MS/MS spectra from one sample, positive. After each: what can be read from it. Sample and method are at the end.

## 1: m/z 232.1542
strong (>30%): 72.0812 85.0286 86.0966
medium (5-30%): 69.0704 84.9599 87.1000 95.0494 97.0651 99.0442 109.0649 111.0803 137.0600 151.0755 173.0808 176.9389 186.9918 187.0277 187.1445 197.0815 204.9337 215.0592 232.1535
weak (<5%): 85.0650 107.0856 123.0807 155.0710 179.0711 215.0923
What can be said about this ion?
Level 3: CAR 4:0 | C11H21NO4 | [M+H]+. Observed at 0.8 min.
Peak assignments: m/z 69.0704 C5H9+; m/z 72.0812 C4H10N+; m/z 85.0286 C4H5O2+; m/z 86.0966 C5H12N+; m/z 95.0494 C6H7O+; m/z 97.0651 C6H9O+; m/z 99.0442 C5H7O2+; m/z 109.0649 C7H9O+; m/z 111.0803 C7H11O+; m/z 137.0600 C8H9O2+; m/z 151.0755 C9H11O2+; m/z 173.0808 C8H13O4+; m/z 232.1535 C11H22NO4+ precursor

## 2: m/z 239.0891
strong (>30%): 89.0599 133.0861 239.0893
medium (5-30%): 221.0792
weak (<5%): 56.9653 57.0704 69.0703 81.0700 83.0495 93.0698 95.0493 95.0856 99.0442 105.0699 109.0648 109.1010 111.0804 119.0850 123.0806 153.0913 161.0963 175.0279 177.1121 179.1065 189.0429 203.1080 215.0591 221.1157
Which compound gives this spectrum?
Likely formula C10H16O5 ([M+Na]+, ion C10H16NaO5+). (p = 0.91). Observed at 0.8 min.
Peak assignments: m/z 89.0599 C4H9O2+; m/z 95.0493 C6H7O+; m/z 95.0856 C7H11+; m/z 221.0792 C10H14NaO4+; m/z 239.0893 C10H16NaO5+ precursor

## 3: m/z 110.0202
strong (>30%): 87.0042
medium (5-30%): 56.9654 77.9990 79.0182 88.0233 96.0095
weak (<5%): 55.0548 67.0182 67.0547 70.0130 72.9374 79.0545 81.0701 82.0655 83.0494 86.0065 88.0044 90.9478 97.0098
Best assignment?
Not annotated. Observed at 0.9 min.

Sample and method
Sample origin: Homo sapiens
MS platform: Q Exactive
Preparation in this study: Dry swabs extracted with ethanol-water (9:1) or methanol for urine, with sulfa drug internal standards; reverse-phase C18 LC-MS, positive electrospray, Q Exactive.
Clinical group: healthy
Method: C18 positive ESI, Q Exactive
Extract: ethanol-water (9:1)
Material: anal region
Project: Amerindians UrbanizationGradient
